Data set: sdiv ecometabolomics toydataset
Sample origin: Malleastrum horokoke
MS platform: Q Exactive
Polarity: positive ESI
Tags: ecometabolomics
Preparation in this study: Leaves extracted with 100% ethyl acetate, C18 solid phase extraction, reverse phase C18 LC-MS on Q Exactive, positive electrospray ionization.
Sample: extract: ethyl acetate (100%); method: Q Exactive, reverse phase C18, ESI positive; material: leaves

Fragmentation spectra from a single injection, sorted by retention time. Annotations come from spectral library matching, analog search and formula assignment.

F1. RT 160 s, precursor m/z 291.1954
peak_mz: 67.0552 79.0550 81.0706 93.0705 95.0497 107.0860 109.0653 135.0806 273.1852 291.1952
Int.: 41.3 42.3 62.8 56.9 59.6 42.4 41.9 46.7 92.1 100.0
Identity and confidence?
Composition C18H27O3+; not identified further. Confidence 1.00.
Fragment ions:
- 67.0552: C5H7+
- 79.0550: C6H7+
- 81.0706: C6H9+
- 93.0705: C7H9+ loss of C11H18O3
- 95.0497: C6H7O+ loss of C12H20O2
- 107.0860: C8H11+ loss of C10H16O3
- 109.0653: C7H9O+ loss of C11H18O2
- 135.0806: C9H11O+ loss of C9H16O2
- 273.1852: C18H25O2+ loss of H2O
- 291.1952: C18H27O3+ (precursor)

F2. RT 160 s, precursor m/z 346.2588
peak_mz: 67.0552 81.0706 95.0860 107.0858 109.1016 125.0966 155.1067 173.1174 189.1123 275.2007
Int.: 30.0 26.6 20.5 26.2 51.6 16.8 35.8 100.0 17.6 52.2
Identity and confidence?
Ion C18H36NO5+, likely [M+NH4]+ of C18H32O5; structure open. Likely class: Fatty Acyls. Confidence 0.98.
Fragment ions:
- 67.0552: C5H7+
- 81.0706: C6H9+
- 95.0860: C7H11+
- 107.0858: C8H11+
- 109.1016: C8H13+
- 125.0966: C8H13O+
- 155.1067: C9H15O2+ loss of C9H21NO3
- 173.1174: C9H17O3+ loss of C9H19NO2
- 189.1123: C9H17O4+ loss of C9H19NO
- 275.2007: C18H27O2+ loss of H9NO3

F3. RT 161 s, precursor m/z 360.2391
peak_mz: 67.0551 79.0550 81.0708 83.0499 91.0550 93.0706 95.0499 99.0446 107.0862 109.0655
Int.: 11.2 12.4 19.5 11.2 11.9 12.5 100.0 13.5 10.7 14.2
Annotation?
Ion C18H34NO6+, likely [M+NH4]+ of C18H30O6; structure open. Confidence 0.98.
Fragment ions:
- 67.0551: C5H7+
- 79.0550: C6H7+
- 81.0708: C6H9+
- 83.0499: C5H7O+
- 91.0550: C7H7+
- 93.0706: C7H9+
- 95.0499: C6H7O+
- 99.0446: C5H7O2+
- 107.0862: C8H11+
- 109.0655: C7H9O+

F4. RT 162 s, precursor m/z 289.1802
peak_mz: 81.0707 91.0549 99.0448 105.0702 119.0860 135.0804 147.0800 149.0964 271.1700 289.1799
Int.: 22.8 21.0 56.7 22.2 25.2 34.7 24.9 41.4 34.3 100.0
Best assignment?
Composition C18H25O3+; not identified further. Confidence 0.99.
Fragment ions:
- 81.0707: C6H9+
- 91.0549: C7H7+ loss of C11H18O3
- 99.0448: C5H7O2+ loss of C13H18O
- 105.0702: C8H9+ loss of C10H16O3
- 119.0860: C9H11+ loss of C9H14O3
- 135.0804: C9H11O+ loss of C9H14O2
- 147.0800: C10H11O+ loss of C8H14O2
- 149.0964: C10H13O+ loss of C8H12O2
- 271.1700: C18H23O2+ loss of H2O
- 289.1799: C18H25O3+ (precursor)

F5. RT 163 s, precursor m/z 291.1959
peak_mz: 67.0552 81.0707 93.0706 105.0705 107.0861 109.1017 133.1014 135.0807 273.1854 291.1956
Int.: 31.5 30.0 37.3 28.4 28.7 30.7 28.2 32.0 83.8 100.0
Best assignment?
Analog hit: FA 18:2;O3 | [M+H-2H2O]+ | delta -2.0157 | -H2. Ion formula C18H27O3+. The formula is firmer than the structure.
Fragment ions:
- 67.0552: C5H7+
- 81.0707: C6H9+
- 93.0706: C7H9+ loss of C11H18O3
- 105.0705: C8H9+ loss of C10H18O3
- 107.0861: C8H11+ loss of C10H16O3
- 109.1017: C8H13+ loss of C10H14O3
- 133.1014: C10H13+ loss of C8H14O3
- 135.0807: C9H11O+ loss of C9H16O2
- 273.1854: C18H25O2+ loss of H2O
- 291.1956: C18H27O3+ (precursor)

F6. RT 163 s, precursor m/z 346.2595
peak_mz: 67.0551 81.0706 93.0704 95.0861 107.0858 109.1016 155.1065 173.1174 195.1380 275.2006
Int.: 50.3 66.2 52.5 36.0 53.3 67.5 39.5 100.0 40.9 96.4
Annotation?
Ion C18H36NO5+, likely [M+NH4]+ of C18H32O5; structure open. Likely class: Fatty Acyls. Confidence 0.98.
Fragment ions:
- 67.0551: C5H7+
- 81.0706: C6H9+
- 93.0704: C7H9+
- 95.0861: C7H11+
- 107.0858: C8H11+
- 109.1016: C8H13+
- 155.1065: C9H15O2+ loss of C9H21NO3
- 173.1174: C9H17O3+ loss of C9H19NO2
- 275.2006: C18H27O2+ loss of H9NO3

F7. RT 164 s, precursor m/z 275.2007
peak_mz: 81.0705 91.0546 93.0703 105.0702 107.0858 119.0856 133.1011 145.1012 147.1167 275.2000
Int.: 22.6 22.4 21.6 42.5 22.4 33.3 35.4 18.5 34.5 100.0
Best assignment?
Composition C18H27O2+; not identified further. Likely class: Fatty Acyls. Confidence 1.00.
Fragment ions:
- 81.0705: C6H9+ loss of C12H18O2
- 91.0546: C7H7+ loss of C11H20O2
- 93.0703: C7H9+ loss of C11H18O2
- 105.0702: C8H9+ loss of C10H18O2
- 107.0858: C8H11+ loss of C10H16O2
- 119.0856: C9H11+ loss of C9H16O2
- 133.1011: C10H13+ loss of C8H14O2
- 145.1012: C11H13+ loss of C7H14O2
- 147.1167: C11H15+ loss of C7H12O2
- 275.2000: C18H27O2+ (precursor)

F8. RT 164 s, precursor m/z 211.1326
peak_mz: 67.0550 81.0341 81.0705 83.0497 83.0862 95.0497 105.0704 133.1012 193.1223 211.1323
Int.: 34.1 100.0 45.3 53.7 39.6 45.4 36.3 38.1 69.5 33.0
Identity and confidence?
Composition C12H19O3+; not identified further. Confidence 1.00.
Fragment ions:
- 67.0550: C5H7+ loss of C7H12O3
- 81.0341: C5H5O+ loss of C7H14O2
- 81.0705: C6H9+ loss of C6H10O3
- 83.0497: C5H7O+ loss of C7H12O2
- 83.0862: C6H11+ loss of C6H8O3
- 95.0497: C6H7O+ loss of C6H12O2
- 105.0704: C8H9+ loss of C4H10O3
- 133.1012: C10H13+ loss of C2H6O3
- 193.1223: C12H17O2+ loss of H2O
- 211.1323: C12H19O3+ (precursor)
Possible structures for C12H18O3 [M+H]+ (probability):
- 2-furan-octanoic acid, O=C(O)CCCCCCCc1ccco1, p=29%
- not listed, p=71%

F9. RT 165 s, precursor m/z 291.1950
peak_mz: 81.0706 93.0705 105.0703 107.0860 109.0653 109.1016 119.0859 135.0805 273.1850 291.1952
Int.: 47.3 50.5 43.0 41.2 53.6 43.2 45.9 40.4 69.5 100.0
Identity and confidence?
Composition C18H27O3+; not identified further. Confidence 1.00.
Fragment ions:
- 81.0706: C6H9+
- 93.0705: C7H9+ loss of C11H18O3
- 105.0703: C8H9+ loss of C10H18O3
- 107.0860: C8H11+ loss of C10H16O3
- 109.0653: C7H9O+ loss of C11H18O2
- 109.1016: C8H13+ loss of C10H14O3
- 119.0859: C9H11+ loss of C9H16O3
- 135.0805: C9H11O+ loss of C9H16O2
- 273.1850: C18H25O2+ loss of H2O
- 291.1952: C18H27O3+ (precursor)

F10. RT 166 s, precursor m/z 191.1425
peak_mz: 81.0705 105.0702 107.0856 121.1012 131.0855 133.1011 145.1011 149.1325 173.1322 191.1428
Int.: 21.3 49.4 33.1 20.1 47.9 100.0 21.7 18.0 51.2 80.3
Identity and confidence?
Composition C13H19O+; not identified further. Confidence 1.00.
Fragment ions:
- 81.0705: C6H9+ loss of C7H10O
- 105.0702: C8H9+ loss of C5H10O
- 107.0856: C8H11+ loss of C5H8O
- 121.1012: C9H13+ loss of C4H6O
- 131.0855: C10H11+ loss of C3H8O
- 133.1011: C10H13+ loss of C3H6O
- 145.1011: C11H13+ loss of C2H6O
- 149.1325: C11H17+ loss of C2H2O
- 173.1322: C13H17+ loss of H2O
- 191.1428: C13H19O+ (precursor)

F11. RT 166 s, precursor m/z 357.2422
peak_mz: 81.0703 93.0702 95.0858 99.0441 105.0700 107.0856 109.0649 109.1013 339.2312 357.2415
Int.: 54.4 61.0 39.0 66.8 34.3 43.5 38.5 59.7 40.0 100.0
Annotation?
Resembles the [M+H]+ spectrum of Medrysone (CC(=O)C1CCC2C3CC(C)C4=CC(=O)CCC4(C)C3C(O)CC12C, m/z 345.2424); the precursor differs by +C. Formula C23H32O3, [M+H]+. Treat the relationship as a lead only.
Fragment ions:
- 81.0703: C6H9+
- 93.0702: C7H9+
- 95.0858: C7H11+
- 105.0700: C8H9+
- 107.0856: C8H11+
- 109.0649: C7H9O+
- 109.1013: C8H13+
- 357.2415: C23H33O3+ (precursor)

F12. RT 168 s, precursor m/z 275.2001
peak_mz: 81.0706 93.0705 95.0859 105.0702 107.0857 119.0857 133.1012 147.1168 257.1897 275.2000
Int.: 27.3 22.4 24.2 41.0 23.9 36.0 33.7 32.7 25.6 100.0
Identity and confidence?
Composition C18H27O2+; not identified further. Likely class: Fatty Acyls. Confidence 1.00.
Fragment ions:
- 81.0706: C6H9+ loss of C12H18O2
- 93.0705: C7H9+ loss of C11H18O2
- 95.0859: C7H11+ loss of C11H16O2
- 105.0702: C8H9+ loss of C10H18O2
- 107.0857: C8H11+ loss of C10H16O2
- 119.0857: C9H11+ loss of C9H16O2
- 133.1012: C10H13+ loss of C8H14O2
- 147.1168: C11H15+ loss of C7H12O2
- 257.1897: C18H25O+ loss of H2O
- 275.2000: C18H27O2+ (precursor)

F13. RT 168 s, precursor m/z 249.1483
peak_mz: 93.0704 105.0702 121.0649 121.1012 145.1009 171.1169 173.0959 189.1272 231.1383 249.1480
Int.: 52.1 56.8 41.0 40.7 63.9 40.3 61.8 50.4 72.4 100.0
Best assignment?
Ion C15H21O3+, likely [M+H]+ of C15H20O3; structure open. Confidence 0.93.
Fragment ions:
- 93.0704: C7H9+ loss of C8H12O3
- 105.0702: C8H9+ loss of C7H12O3
- 121.0649: C8H9O+ loss of C7H12O2
- 121.1012: C9H13+ loss of C6H8O3
- 145.1009: C11H13+ loss of C4H8O3
- 171.1169: C13H15+ loss of C2H6O3
- 173.0959: C12H13O+ loss of C3H8O2
- 189.1272: C13H17O+ loss of C2H4O2
- 231.1383: C15H19O2+ loss of H2O
- 249.1480: C15H21O3+ (precursor)

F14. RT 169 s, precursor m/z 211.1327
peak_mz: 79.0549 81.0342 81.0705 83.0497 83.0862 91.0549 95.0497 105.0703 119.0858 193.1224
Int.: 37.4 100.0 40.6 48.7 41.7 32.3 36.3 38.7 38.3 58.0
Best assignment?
Composition C12H19O3+; not identified further. Confidence 1.00.
Fragment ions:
- 79.0549: C6H7+ loss of C6H12O3
- 81.0342: C5H5O+ loss of C7H14O2
- 81.0705: C6H9+ loss of C6H10O3
- 83.0497: C5H7O+ loss of C7H12O2
- 83.0862: C6H11+ loss of C6H8O3
- 91.0549: C7H7+ loss of C5H12O3
- 95.0497: C6H7O+ loss of C6H12O2
- 105.0703: C8H9+ loss of C4H10O3
- 119.0858: C9H11+ loss of C3H8O3
- 193.1224: C12H17O2+ loss of H2O
Possible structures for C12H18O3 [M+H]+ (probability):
- 2-furan-octanoic acid, O=C(O)CCCCCCCc1ccco1, p=29%
- not listed, p=71%

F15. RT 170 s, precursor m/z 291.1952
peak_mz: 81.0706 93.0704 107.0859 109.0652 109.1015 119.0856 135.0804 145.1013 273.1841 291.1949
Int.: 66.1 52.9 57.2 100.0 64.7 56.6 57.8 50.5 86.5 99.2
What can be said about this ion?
Composition C18H27O3+; not identified further. Confidence 1.00.
Fragment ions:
- 81.0706: C6H9+
- 93.0704: C7H9+ loss of C11H18O3
- 107.0859: C8H11+ loss of C10H16O3
- 109.0652: C7H9O+ loss of C11H18O2
- 109.1015: C8H13+ loss of C10H14O3
- 119.0856: C9H11+ loss of C9H16O3
- 135.0804: C9H11O+ loss of C9H16O2
- 145.1013: C11H13+ loss of C7H14O3
- 291.1949: C18H27O3+ (precursor)

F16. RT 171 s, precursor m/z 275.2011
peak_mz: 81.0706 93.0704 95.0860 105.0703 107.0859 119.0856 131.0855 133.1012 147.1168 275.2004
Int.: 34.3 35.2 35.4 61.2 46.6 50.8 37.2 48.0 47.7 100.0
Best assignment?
Composition C18H27O2+; not identified further. Likely class: Fatty Acyls. Confidence 1.00.
Fragment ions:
- 81.0706: C6H9+ loss of C12H18O2
- 93.0704: C7H9+ loss of C11H18O2
- 95.0860: C7H11+ loss of C11H16O2
- 105.0703: C8H9+ loss of C10H18O2
- 107.0859: C8H11+ loss of C10H16O2
- 119.0856: C9H11+ loss of C9H16O2
- 131.0855: C10H11+ loss of C8H16O2
- 133.1012: C10H13+ loss of C8H14O2
- 147.1168: C11H15+ loss of C7H12O2
- 275.2004: C18H27O2+ (precursor)

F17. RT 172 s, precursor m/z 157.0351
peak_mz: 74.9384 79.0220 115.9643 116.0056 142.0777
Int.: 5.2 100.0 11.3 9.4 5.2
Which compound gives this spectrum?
Composition C4H13O2S2+; not identified further. Confidence 0.99.
Fragment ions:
- 79.0220: C2H7OS+ loss of C2H6OS

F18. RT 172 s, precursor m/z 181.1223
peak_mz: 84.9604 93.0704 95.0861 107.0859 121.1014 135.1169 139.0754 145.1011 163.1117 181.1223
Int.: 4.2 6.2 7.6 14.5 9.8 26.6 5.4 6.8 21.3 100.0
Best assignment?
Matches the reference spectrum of Dihydroactinidiolide. Formula C11H16O2, ion [M+H]+, structure CC1(C)CCCC2(C)OC(=O)C=C12. Class: Benzofurans.
Fragment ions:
- 93.0704: C7H9+ loss of C4H8O2
- 95.0861: C7H11+ loss of C4H6O2
- 107.0859: C8H11+ loss of C3H6O2
- 121.1014: C9H13+ loss of C2H4O2
- 135.1169: C10H15+ loss of CH2O2
- 139.0754: C8H11O2+ loss of C3H6
- 145.1011: C11H13+ loss of 2 H2O
- 163.1117: C11H15O+ loss of H2O
- 181.1223: C11H17O2+ (precursor)

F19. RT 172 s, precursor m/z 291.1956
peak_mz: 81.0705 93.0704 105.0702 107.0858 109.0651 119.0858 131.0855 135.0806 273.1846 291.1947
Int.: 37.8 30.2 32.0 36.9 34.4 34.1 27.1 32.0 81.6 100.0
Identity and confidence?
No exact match. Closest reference: FA 18:2;O3 ([M+H-2H2O]+ 293.2111), shifted by -2.0157 (-H2). That gives C18H27O3+. The formula is firmer than the structure.
Fragment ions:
- 81.0705: C6H9+
- 93.0704: C7H9+ loss of C11H18O3
- 105.0702: C8H9+ loss of C10H18O3
- 107.0858: C8H11+ loss of C10H16O3
- 109.0651: C7H9O+ loss of C11H18O2
- 119.0858: C9H11+ loss of C9H16O3
- 131.0855: C10H11+ loss of C8H16O3
- 135.0806: C9H11O+ loss of C9H16O2
- 273.1846: C18H25O2+ loss of H2O
- 291.1947: C18H27O3+ (precursor)

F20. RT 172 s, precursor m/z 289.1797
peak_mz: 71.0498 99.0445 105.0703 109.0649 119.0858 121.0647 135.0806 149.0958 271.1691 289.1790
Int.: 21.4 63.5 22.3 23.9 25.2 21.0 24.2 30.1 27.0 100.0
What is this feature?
Composition C18H25O3+; not identified further. Confidence 0.99.
Fragment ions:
- 71.0498: C4H7O+
- 99.0445: C5H7O2+ loss of C13H18O
- 105.0703: C8H9+ loss of C10H16O3
- 109.0649: C7H9O+ loss of C11H16O2
- 119.0858: C9H11+ loss of C9H14O3
- 121.0647: C8H9O+ loss of C10H16O2
- 135.0806: C9H11O+ loss of C9H14O2
- 149.0958: C10H13O+ loss of C8H12O2
- 271.1691: C18H23O2+ loss of H2O
- 289.1790: C18H25O3+ (precursor)

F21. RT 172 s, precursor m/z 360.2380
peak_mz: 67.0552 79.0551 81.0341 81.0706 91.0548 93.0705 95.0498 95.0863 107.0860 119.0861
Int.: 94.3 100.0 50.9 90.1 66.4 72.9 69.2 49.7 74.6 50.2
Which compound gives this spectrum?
Ion C18H34NO6+, likely [M+NH4]+ of C18H30O6; structure open. Confidence 0.98.
Fragment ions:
- 67.0552: C5H7+
- 79.0551: C6H7+
- 81.0341: C5H5O+
- 81.0706: C6H9+
- 91.0548: C7H7+
- 93.0705: C7H9+
- 95.0498: C6H7O+
- 95.0863: C7H11+
- 107.0860: C8H11+
- 119.0861: C9H11+

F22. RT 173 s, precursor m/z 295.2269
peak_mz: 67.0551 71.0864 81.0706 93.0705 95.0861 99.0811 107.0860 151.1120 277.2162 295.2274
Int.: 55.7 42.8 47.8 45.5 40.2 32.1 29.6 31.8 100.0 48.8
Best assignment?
Composition C18H31O3+; not identified further. Confidence 1.00.
Fragment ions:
- 67.0551: C5H7+
- 71.0864: C5H11+
- 81.0706: C6H9+
- 93.0705: C7H9+
- 95.0861: C7H11+
- 99.0811: C6H11O+ loss of C12H20O2
- 107.0860: C8H11+ loss of C10H20O3
- 151.1120: C10H15O+ loss of C8H16O2
- 277.2162: C18H29O2+ loss of H2O
- 295.2274: C18H31O3+ (precursor)

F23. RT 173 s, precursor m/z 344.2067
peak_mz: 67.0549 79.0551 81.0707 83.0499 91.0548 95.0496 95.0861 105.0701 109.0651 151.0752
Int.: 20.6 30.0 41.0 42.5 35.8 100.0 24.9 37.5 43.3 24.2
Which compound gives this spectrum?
Ion C17H30NO6+, likely [M+NH4]+ of C17H26O6; structure open. Confidence 0.92.
Fragment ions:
- 67.0549: C5H7+
- 79.0551: C6H7+
- 81.0707: C6H9+
- 83.0499: C5H7O+
- 91.0548: C7H7+
- 95.0496: C6H7O+
- 95.0861: C7H11+
- 105.0701: C8H9+
- 109.0651: C7H9O+
- 151.0752: C9H11O2+ loss of C8H19NO4

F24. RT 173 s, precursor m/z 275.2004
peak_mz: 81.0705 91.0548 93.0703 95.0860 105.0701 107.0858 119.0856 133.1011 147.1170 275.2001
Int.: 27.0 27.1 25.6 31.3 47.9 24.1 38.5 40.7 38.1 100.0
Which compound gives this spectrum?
Composition C18H27O2+; not identified further. Likely class: Fatty Acyls. Confidence 1.00.
Fragment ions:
- 81.0705: C6H9+ loss of C12H18O2
- 91.0548: C7H7+ loss of C11H20O2
- 93.0703: C7H9+ loss of C11H18O2
- 95.0860: C7H11+ loss of C11H16O2
- 105.0701: C8H9+ loss of C10H18O2
- 107.0858: C8H11+ loss of C10H16O2
- 119.0856: C9H11+ loss of C9H16O2
- 133.1011: C10H13+ loss of C8H14O2
- 147.1170: C11H15+ loss of C7H12O2
- 275.2001: C18H27O2+ (precursor)

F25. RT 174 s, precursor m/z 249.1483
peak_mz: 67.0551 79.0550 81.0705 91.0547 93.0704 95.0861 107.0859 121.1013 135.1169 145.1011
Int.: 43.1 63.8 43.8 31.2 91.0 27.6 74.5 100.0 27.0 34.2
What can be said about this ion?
Composition C15H21O3+; not identified further. Confidence 1.00.
Fragment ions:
- 67.0551: C5H7+ loss of C10H14O3
- 79.0550: C6H7+ loss of C9H14O3
- 81.0705: C6H9+ loss of C9H12O3
- 91.0547: C7H7+ loss of C8H14O3
- 93.0704: C7H9+ loss of C8H12O3
- 95.0861: C7H11+ loss of C8H10O3
- 107.0859: C8H11+ loss of C7H10O3
- 121.1013: C9H13+ loss of C6H8O3
- 135.1169: C10H15+ loss of C5H6O3
- 145.1011: C11H13+ loss of C4H8O3

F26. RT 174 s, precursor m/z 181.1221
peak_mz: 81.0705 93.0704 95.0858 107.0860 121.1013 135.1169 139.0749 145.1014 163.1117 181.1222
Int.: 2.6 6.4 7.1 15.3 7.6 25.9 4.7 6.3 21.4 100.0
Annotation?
C11H16O2, seen as [M+H]+. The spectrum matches Dihydroactinidiolide, CC1(C)CCCC2(C)OC(=O)C=C12 (MSI level 2). Class: Organoheterocyclic compounds > Benzofurans.
Fragment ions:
- 81.0705: C6H9+ loss of C5H8O2
- 93.0704: C7H9+ loss of C4H8O2
- 95.0858: C7H11+ loss of C4H6O2
- 107.0860: C8H11+ loss of C3H6O2
- 121.1013: C9H13+ loss of C2H4O2
- 135.1169: C10H15+ loss of CH2O2
- 139.0749: C8H11O2+ loss of C3H6
- 145.1014: C11H13+ loss of 2 H2O
- 163.1117: C11H15O+ loss of H2O
- 181.1222: C11H17O2+ (precursor)

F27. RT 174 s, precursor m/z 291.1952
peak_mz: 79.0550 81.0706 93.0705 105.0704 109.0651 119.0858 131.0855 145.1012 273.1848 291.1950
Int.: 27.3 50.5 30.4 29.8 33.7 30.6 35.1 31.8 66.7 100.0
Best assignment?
Composition C18H27O3+; not identified further. Confidence 1.00.
Fragment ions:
- 79.0550: C6H7+
- 81.0706: C6H9+
- 93.0705: C7H9+ loss of C11H18O3
- 105.0704: C8H9+ loss of C10H18O3
- 109.0651: C7H9O+ loss of C11H18O2
- 119.0858: C9H11+ loss of C9H16O3
- 131.0855: C10H11+ loss of C8H16O3
- 145.1012: C11H13+ loss of C7H14O3
- 273.1848: C18H25O2+ loss of H2O
- 291.1950: C18H27O3+ (precursor)

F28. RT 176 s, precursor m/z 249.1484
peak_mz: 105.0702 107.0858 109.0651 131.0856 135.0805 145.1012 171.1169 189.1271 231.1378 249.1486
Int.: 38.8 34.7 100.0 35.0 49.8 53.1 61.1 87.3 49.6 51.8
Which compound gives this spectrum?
Composition C15H21O3+; not identified further. Confidence 1.00.
Fragment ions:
- 105.0702: C8H9+ loss of C7H12O3
- 107.0858: C8H11+ loss of C7H10O3
- 109.0651: C7H9O+ loss of C8H12O2
- 131.0856: C10H11+ loss of C5H10O3
- 135.0805: C9H11O+ loss of C6H10O2
- 145.1012: C11H13+ loss of C4H8O3
- 171.1169: C13H15+ loss of C2H6O3
- 189.1271: C13H17O+ loss of C2H4O2
- 231.1378: C15H19O2+ loss of H2O
- 249.1486: C15H21O3+ (precursor)

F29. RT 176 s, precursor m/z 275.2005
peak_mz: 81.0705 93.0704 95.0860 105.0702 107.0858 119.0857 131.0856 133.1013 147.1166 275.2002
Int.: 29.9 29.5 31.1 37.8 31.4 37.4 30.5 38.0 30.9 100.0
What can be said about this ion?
Composition C18H27O2+; not identified further. Likely class: Fatty Acyls. Confidence 1.00.
Fragment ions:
- 81.0705: C6H9+ loss of C12H18O2
- 93.0704: C7H9+ loss of C11H18O2
- 95.0860: C7H11+ loss of C11H16O2
- 105.0702: C8H9+ loss of C10H18O2
- 107.0858: C8H11+ loss of C10H16O2
- 119.0857: C9H11+ loss of C9H16O2
- 131.0856: C10H11+ loss of C8H16O2
- 133.1013: C10H13+ loss of C8H14O2
- 147.1166: C11H15+ loss of C7H12O2
- 275.2002: C18H27O2+ (precursor)

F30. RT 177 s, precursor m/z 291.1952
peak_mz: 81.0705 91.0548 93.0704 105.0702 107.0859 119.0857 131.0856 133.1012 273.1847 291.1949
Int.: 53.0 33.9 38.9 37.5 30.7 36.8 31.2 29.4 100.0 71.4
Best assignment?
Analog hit: Prostaglandin A1 | CCCCCC(O)C=CC1C=CC(=O)C1CCCCCCC(=O)O | [M+H-H2O]+ | delta -28.0313 | -C2H4. That gives C18H27O3+. The link is tentative.
Fragment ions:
- 81.0705: C6H9+
- 91.0548: C7H7+
- 93.0704: C7H9+ loss of C11H18O3
- 105.0702: C8H9+ loss of C10H18O3
- 107.0859: C8H11+ loss of C10H16O3
- 119.0857: C9H11+ loss of C9H16O3
- 131.0856: C10H11+ loss of C8H16O3
- 133.1012: C10H13+ loss of C8H14O3
- 273.1847: C18H25O2+ loss of H2O
- 291.1949: C18H27O3+ (precursor)
